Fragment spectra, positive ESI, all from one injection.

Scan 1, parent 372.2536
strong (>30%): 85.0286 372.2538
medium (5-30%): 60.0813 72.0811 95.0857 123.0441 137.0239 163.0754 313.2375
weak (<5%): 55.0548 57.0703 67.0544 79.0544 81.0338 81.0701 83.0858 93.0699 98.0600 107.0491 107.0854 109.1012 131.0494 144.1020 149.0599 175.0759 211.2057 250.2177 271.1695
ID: Fragment formulas: 123.0441 C7H7O2+, 85.0286 C4H5O2+, 60.0813 C3H10N+. Ion C23H34NO3+, likely [M+H]+ of C23H33NO3; structure open. It comes off at 5.1 min.
Ranked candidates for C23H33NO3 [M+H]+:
CC(C)CNC(=O)C=CC=CCCCCCCC=Cc1ccc(O)c(O)c1 (in silico): 0.21
none of these: 0.79

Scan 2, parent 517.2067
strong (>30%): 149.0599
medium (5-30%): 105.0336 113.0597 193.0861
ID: Main product ions: 193.0861 C11H13O3+, 149.0599 C9H9O2+, 113.0597 C6H9O2+, 105.0336 C7H5O+. Tentative composition C27H33O10+. Class: Benzene and substituted derivatives. It comes off at 5.2 min.

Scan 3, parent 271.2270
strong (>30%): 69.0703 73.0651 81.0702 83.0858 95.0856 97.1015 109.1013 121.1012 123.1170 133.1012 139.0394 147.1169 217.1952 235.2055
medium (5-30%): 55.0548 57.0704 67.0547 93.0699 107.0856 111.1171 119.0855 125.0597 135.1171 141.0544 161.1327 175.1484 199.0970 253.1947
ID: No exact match. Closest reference: Nephrosteranic acid, CCCCCCCCCCCC1OC(=O)C(C)C1C(=O)O ([M+H]+ 299.2217), shifted by -27.9949 (-CO). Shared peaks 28, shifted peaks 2. So [M+H]+ of C16H30O3. The scaffold is a hypothesis. It comes off at 5.2 min.

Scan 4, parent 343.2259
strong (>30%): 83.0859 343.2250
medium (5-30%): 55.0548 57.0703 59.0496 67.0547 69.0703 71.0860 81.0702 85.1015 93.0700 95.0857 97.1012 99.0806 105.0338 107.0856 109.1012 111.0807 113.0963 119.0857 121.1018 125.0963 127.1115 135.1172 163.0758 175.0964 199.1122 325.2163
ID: Level 4: C22H31O3+. It comes off at 5.2 min.

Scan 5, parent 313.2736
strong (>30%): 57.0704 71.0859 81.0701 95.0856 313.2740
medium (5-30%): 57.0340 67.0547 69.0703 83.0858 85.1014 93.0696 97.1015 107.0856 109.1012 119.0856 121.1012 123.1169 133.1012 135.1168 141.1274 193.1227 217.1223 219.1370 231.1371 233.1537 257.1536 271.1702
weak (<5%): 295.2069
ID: Peaks explained: 109.1012 C8H13+, 95.0856 C7H11+, 85.1014 C6H13+, 81.0701 C6H9+, 71.0859 C5H11+, 57.0704 C4H9+. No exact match. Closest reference: MG 22:0 ([M+H-H2O]+ 397.3676), shifted by -84.0939 (-C6H12). (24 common, 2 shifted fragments) That gives C19H37O3+. Treat the relationship as a lead only. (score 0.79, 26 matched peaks). It comes off at 5.3 min.

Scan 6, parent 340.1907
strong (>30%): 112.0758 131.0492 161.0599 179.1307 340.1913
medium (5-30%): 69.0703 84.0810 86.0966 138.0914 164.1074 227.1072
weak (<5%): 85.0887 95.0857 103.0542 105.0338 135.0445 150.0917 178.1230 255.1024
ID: Fragments: 131.0492 C9H7O+, 112.0758 C6H10NO+. The ion is C21H26NO3+. Class: Benzodioxoles. It comes off at 5.3 min.

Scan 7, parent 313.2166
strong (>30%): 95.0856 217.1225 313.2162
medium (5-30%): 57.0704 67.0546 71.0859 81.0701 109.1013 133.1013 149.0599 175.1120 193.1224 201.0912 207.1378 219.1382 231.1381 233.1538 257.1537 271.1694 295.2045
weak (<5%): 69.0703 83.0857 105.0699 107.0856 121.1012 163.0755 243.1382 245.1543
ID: The ion is C21H29O2+. It comes off at 5.3 min.

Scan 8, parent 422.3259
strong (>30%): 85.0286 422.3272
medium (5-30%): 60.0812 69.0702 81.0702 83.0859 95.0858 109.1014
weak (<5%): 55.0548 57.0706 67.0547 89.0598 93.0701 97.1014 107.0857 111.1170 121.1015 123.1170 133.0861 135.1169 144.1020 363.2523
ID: Level 3: CAR 18:3 | C25H43NO4 | [M+H]+. Double-bond position and branching are not determined. It comes off at 5.3 min.

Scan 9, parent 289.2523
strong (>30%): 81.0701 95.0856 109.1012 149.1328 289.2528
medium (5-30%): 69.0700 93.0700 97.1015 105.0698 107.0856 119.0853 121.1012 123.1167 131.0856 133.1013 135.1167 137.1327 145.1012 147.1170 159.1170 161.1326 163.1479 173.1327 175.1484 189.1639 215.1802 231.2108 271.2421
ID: Fragment formulas: 95.0856 C7H11+, 81.0701 C6H9+. The ion is C20H33O+. It comes off at 5.3 min.

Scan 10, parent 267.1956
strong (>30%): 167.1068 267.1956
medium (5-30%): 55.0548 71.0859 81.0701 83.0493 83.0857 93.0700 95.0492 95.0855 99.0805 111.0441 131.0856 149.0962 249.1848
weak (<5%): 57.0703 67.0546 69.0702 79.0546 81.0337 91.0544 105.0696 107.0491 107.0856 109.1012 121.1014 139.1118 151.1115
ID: Assigned ions: 167.1068 C10H15O2+, 83.0857 C6H11+, 71.0859 C5H11+, 55.0548 C4H7+. The ion is C16H27O3+. It comes off at 5.3 min.

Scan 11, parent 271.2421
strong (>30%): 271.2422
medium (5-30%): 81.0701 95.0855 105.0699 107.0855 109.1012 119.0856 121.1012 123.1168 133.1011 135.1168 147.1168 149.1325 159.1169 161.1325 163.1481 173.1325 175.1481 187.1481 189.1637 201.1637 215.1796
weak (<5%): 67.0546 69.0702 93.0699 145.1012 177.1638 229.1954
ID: The ion is C20H31+. It comes off at 5.4 min.

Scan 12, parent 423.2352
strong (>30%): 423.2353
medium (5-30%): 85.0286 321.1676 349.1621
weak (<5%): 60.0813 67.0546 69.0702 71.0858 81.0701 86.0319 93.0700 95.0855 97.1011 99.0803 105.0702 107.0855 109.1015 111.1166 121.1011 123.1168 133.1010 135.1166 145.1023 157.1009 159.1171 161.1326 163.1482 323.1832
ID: Fragments: 349.1621 C17H26NaO6+, 321.1676 C16H26NaO5+, 95.0855 C7H11+, 85.0286 C4H5O2+. The ion is C21H36NaO7+. It comes off at 5.4 min.

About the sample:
Organism or sample type: Homo sapiens
Acquired on: Q Exactive
Material: feces swab
Time: day 9
Treatment: bacteriophage therapy with antibiotics
Method: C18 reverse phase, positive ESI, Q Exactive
Clinical group: Staphylococcus aureus device infection
Extract: ethanol-water (9:1)
Title: Bacteriophage
Tags: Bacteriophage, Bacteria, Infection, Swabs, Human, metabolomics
